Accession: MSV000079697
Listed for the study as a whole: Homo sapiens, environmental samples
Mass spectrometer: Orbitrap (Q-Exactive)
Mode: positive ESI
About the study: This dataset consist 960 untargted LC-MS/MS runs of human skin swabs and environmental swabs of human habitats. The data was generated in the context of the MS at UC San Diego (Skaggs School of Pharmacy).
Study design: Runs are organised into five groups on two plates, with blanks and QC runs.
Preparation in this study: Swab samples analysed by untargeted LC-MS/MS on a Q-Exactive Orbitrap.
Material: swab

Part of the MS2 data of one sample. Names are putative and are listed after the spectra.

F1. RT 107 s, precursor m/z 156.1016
83.0861, 0.98 <C6H11+ (C2H3NO2 lost)>
86.0969, 0.22 <C5H12N+ (C3H2O2 lost)>
93.0703, 0.31 <C7H9+ (CH5NO2 lost)>
95.0859, 0.30 <C7H11+ (CH3NO2 lost)>
97.0080, 0.13
97.0652, 0.29 <C6H9O+ (C2H5NO lost)>
106.9923, 0.17
110.0967, 0.27 <C7H12N+ (CH2O2 lost)>
111.0807, 1.00 <C7H11O+ (CH3NO lost)>
121.0650, 0.14 <C8H9O+ (H2O + NH3 lost)>
125.0026, 0.36
128.1070, 0.39 <C7H14NO+ (CO lost)>
139.0753, 0.60 <C8H11O2+ (NH3 lost)>
156.1015, 0.26 <C8H14NO2+ precursor>
F2. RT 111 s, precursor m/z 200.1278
81.0704, 0.11 <C6H9+ (C4H9NO3 lost)>
93.0702, 0.10 <C7H9+ (C3H9NO3 lost)>
95.0495, 0.12 <C6H7O+ (C4H11NO2 lost)>
95.0859, 0.14 <C7H11+ (C3H7NO3 lost)>
97.0652, 0.11 <C6H9O+ (C4H9NO2 lost)>
99.0444, 0.24 <C5H7O2+ (C5H11NO lost)>
137.0960, 0.11 <C9H13O+ (CH5NO2 lost)>
155.1064, 0.10 <C9H15O2+ (CH3NO lost)>
156.1382, 0.28 <C9H18NO+ (CO2 lost)>
165.0907, 0.14 <C10H13O2+ (H2O + NH3 lost)>
182.1174, 0.89 <C10H16NO2+ (H2O lost)>
183.1013, 0.22 <C10H15O3+ (NH3 lost)>
183.1204, 0.12
200.1279, 1.00 <C10H18NO3+ precursor>
F3. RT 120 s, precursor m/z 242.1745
84.0449, 0.06 <C4H6NO+ (C9H18O2 lost)>
86.0969, 0.07 <C5H12N+ (C8H12O3 lost)>
95.0496, 0.15 <C6H7O+ (C7H17NO2 lost)>
99.0444, 0.05 <C5H7O2+ (C8H17NO lost)>
107.0858, 0.05 <C8H11+ (C5H13NO3 lost)>
109.0651, 0.08 <C7H9O+ (C6H15NO2 lost)>
123.0806, 0.06 <C8H11O+ (C5H13NO2 lost)>
149.0960, 0.05 <C10H13O+ (C3H11NO2 lost)>
153.0909, 0.10 <C9H13O2+ (C4H11NO lost)>
197.1286, 0.08
207.1380, 0.07 <C13H19O2+ (H2O + NH3 lost)>
214.1799, 0.05 <C12H24NO2+ (CO lost)>
224.1642, 0.13 <C13H22NO2+ (H2O lost)>
242.1748, 1.00 <C13H24NO3+ precursor>
F4. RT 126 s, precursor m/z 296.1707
87.0446, 1.00 <C4H7O2+>
89.0602, 0.60 <C4H9O2+>
103.0393, 0.62 <C4H7O3+ (C8H19NO4 lost)>
103.0757, 0.41 <C5H11O2+ (C7H15NO5 lost)>
131.0704, 0.20 <C6H11O3+ (C6H15NO4 lost)>
133.0860, 0.29
175.0988, 0.09
177.1121, 0.11 <C8H17O4+ (C4H9NO3 lost)>
191.0730, 0.21
215.0704, 0.12
219.0650, 0.13
233.0807, 0.15
279.0871, 0.15
279.1433, 0.17 <C12H23O7+ (NH3 lost)>
F5. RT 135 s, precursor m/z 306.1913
99.0444, 0.08 <C5H7O2+>
125.0962, 0.06
135.0804, 0.13 <C9H11O+ (C5H17NO5 lost)>
139.0390, 0.06 <C7H7O3+ (C7H21NO3 lost)>
170.1175, 0.06 <C9H16NO2+ (C5H12O4 lost)>
181.0493, 0.07
196.1331, 0.55 <C11H18NO2+ (C3H10O4 lost)>
197.1393, 0.09
207.1379, 0.09 <C13H19O2+ (CH9NO4 lost)>
214.1435, 1.00 <C11H20NO3+ (C3H8O3 lost)>
215.1470, 0.17
225.1485, 0.07 <C13H21O3+ (CH7NO3 lost)>
288.1800, 0.22 <C14H26NO5+ (H2O lost)>
289.1878, 0.06
F6. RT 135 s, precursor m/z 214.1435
81.0704, 0.09 <C6H9+ (C5H11NO3 lost)>
95.0859, 0.20 <C7H11+ (C4H9NO3 lost)>
100.0761, 0.08
114.0915, 0.40
127.1118, 0.09 <C8H15O+ (C3H5NO2 lost)>
155.1065, 0.15 <C9H15O2+ (C2H5NO lost)>
168.1382, 0.16 <C10H18NO+ (CH2O2 lost)>
170.1173, 0.10 <C9H16NO2+ (C2H4O lost)>
173.0595, 0.08
179.1065, 0.09 <C11H15O2+ (H2O + NH3 lost)>
196.1330, 0.76 <C11H18NO2+ (H2O lost)>
197.1171, 0.10 <C11H17O3+ (NH3 lost)>
197.1364, 0.11
214.1435, 1.00 <C11H20NO3+ precursor>
F7. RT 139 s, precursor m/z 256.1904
93.0703, 0.06 <C7H9+ (C7H17NO3 lost)>
95.0495, 0.05 <C6H7O+ (C8H19NO2 lost)>
95.0860, 0.04 <C7H11+ (C7H15NO3 lost)>
99.0444, 0.08 <C5H7O2+ (C9H19NO lost)>
101.0601, 0.04 <C5H9O2+ (C9H17NO lost)>
111.0807, 0.33 <C7H11O+ (C7H15NO2 lost)>
123.0805, 0.05 <C8H11O+ (C6H15NO2 lost)>
125.0962, 0.08
137.0597, 0.06 <C8H9O2+ (C6H17NO lost)>
193.0856, 0.04
221.1567, 0.04
230.1172, 0.04
238.1798, 0.16 <C14H24NO2+ (H2O lost)>
256.1904, 1.00 <C14H26NO3+ precursor>
F8. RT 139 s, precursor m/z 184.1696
81.0704, 0.04 <C6H9+ (C5H13NO lost)>
93.0704, 0.03 <C7H9+ (C4H13NO lost)>
95.0859, 0.04 <C7H11+ (C4H11NO lost)>
107.0858, 0.03 <C8H11+ (C3H11NO lost)>
121.1013, 0.09 <C9H13+ (C2H9NO lost)>
123.1169, 0.03 <C9H15+ (C2H7NO lost)>
125.0598, 0.06
128.1070, 0.04 <C7H14NO+ (C4H8 lost)>
139.1117, 0.05 <C9H15O+ (C2H7N lost)>
153.0546, 0.05
156.1746, 0.11 <C10H22N+ (CO lost)>
166.1589, 0.08 <C11H20N+ (H2O lost)>
167.1066, 0.04
184.1695, 1.00 <C11H22NO+ precursor>

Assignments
F1 (156.1016): Ion formula C8H14NO2+; adduct and structure open.
F2 (200.1278): Ion formula C10H18NO3+; adduct and structure open.
F3 (242.1745): Ion formula probably C13H24NO3+.
F4 (296.1707): Ion C12H26NO7+, likely [M+NH4]+ of C12H22O7; structure open.
Structure candidates for C12H22O7 [M+NH4]+, most likely first: 1,4,7,10,13,16-hexaoxacyclooctadecan-2-one, O=C1COCCOCCOCCOCCOCCO1, p=0.49; other, p=0.51
F5 (306.1913): Ion C14H28NO6+, likely [M+H]+ of C14H27NO6; structure open.
Structure candidates for C14H27NO6 [M+H]+, most likely first: O=C(CCCCCCCC(=O)OCC(O)CO)NCCO (in silico), p=0.19; other, p=0.81
F6 (214.1435): Ion formula C11H20NO3+; adduct and structure open.
F7 (256.1904): Ion formula C14H26NO3+; adduct and structure open.
F8 (184.1696): Ion formula probably C11H22NO+.
